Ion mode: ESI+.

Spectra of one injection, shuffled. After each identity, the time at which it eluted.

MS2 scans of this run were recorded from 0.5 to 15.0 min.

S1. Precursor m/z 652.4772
strong (>30%): 156.1016 [C8H14NO2+]
medium (5-30%): 634.4659 [C37H64NO7+ (loss of H2O)] 616.4568 [C37H62NO6+ (loss of 2 H2O)] 598.4471 580.4348 [C37H58NO4+ (loss of H8O4)] 512.3732 504.3664 [C30H50NO5+ (loss of C7H16O3)] 474.3212 258.1849 [C17H24NO+] 241.1580 [C17H21O+] 175.1114 [C12H15O+] 159.1159 [C12H15+] 147.1163 [C11H15+] 142.0858 [C7H12NO2+] 139.0748 [C8H11O2+] 135.1168 [C10H15+] 121.1010 119.0853 [C9H11+] 111.0802 [C7H11O+] 109.1010 [C8H13+] 107.0855 [C8H11+] 95.0854 [C7H11+]
Ion formula C37H66NO8+; adduct and structure open. Retention time: 11.5 min.

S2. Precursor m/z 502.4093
strong (>30%): 467.3722 [C28H51O5+ (loss of H2O + NH3)] 313.2725 [C19H37O3+ (loss of C9H19NO3)] 229.1427 [C12H21O4+] 109.1009 [C8H13+]
medium (5-30%): 487.3203 317.3070 313.2402 173.1170 [C9H17O3+] 155.1064 [C9H15O2+] 121.1003 119.0851 [C9H11+] 107.0851 [C8H11+] 97.1008 [C7H13+] 95.0855 [C7H11+] 85.1009 [C6H13+] 83.0856 [C6H11+] 81.0698 [C6H9+]
weak (<5%): 144.0665 137.1320 93.0691 [C7H9+] 89.0596
Ion formula probably C28H56NO6+. Retention time: 11.7 min.

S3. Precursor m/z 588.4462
strong (>30%): 313.2363 [C18H33O4+]
medium (5-30%): 425.3196 313.2704 227.1271 [C12H19O4+] 201.1110 [C10H17O4+] 147.0645 [C6H11O4+] 129.0544 [C6H9O3+] 111.0439 [C6H7O2+] 109.1007 [C8H13+] 101.0596 [C5H9O2+] 95.0854 [C7H11+]
weak (<5%): 455.3336 283.2647 213.1117 183.1017 [C10H15O3+] 153.0918 135.1169 [C10H15+] 125.0962 [C8H13O+] 121.1009 119.0853 97.1009 [C7H13+] 81.0695 [C6H9+]
C32H62NO8+; most likely C32H58O8 as [M+NH4]+. No structure assigned. Retention time: 12.0 min.

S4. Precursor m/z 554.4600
strong (>30%): 133.0856 89.0595
medium (5-30%): 537.4343 [C29H61O8+ (loss of NH3)] 418.9949 327.2006 [C14H31O8+] 299.2936 [C19H39O2+] 177.1117 117.0912 [C6H13O2+] 97.1010 [C7H13+] 85.1011 [C6H13+]
weak (<5%): 447.3481 371.0635 355.0688 343.3196 239.1489 167.0550 111.1167 95.0853 [C7H11+] 91.0571 87.0439 83.0855 [C6H11+] 81.0698
C29H64NO8+; most likely C29H60O8 as [M+NH4]+. No structure assigned. Retention time: 11.5 min.
Chance of each structure for C29H60O8 [M+NH4]+: CCCCCCCCCCCCCCCOCCOCCOCCOCCOCCOCCOCCO, p=0.48; none of these, p=0.52

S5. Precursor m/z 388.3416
strong (>30%): 147.0648 [C6H11O4+] 129.0543 [C6H9O3+] 111.0438 [C6H7O2+] 101.0595 [C5H9O2+]
medium (5-30%): 259.1896 [C14H27O4+ (loss of C8H19N)]
weak (<5%): 241.1792 83.0491 [C5H7O+]
Ion formula C22H46NO4+; adduct and structure open. Class: Fatty Acyls. Retention time: 11.9 min.

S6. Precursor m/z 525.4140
strong (>30%): 201.1116 [C10H17O4+] 157.0857 [C8H13O3+] 141.0907 [C8H13O2+] 139.0750 [C8H11O2+] 123.1165 [C9H15+] 109.1010 [C8H13+] 99.0802 [C6H11O+] 97.1010 [C7H13+] 95.0853 [C7H11+]
medium (5-30%): 281.1737 [C16H25O4+] 241.1427 [C13H21O4+] 223.1322 [C13H19O3+] 193.1948 [C14H25+] 183.1013 [C10H15O3+] 137.1321 [C10H17+] 121.1009 111.0801 [C7H11O+] 107.0853 [C8H11+] 97.0646 [C6H9O+] 93.0697 [C7H9+] 83.0855 [C6H11+] 81.0698 [C6H9+]
Ion formula probably C31H57O6+. Retention time: 11.5 min.

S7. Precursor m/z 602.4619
strong (>30%): 327.2519 [C19H35O4+] 283.2622 [C18H35O2+] 215.1276 [C11H19O4+] 147.0647 [C6H11O4+] 129.0543 [C6H9O3+] 111.0439 [C6H7O2+]
medium (5-30%): 522.5348 311.2941 [C20H39O2+] 269.2466 [C17H33O2+] 171.1378 [C10H19O2+] 101.0595 [C5H9O2+] 83.0491 [C5H7O+]
weak (<5%): 343.1739 327.2124 283.2302 109.1012 95.0855 89.0594 81.0697 [C6H9+]
C33H64NO8+; most likely C33H60O8 as [M+NH4]+. No structure assigned. Retention time: 12.2 min.
Chance of each structure for C33H60O8 [M+NH4]+: CCCCC(CC)COC(=O)CCCCC(=O)OCC(C)(C)COC(=O)CCCCC(=O)OCC(CC)CCCC (in silico), p=0.11; none of these, p=0.89
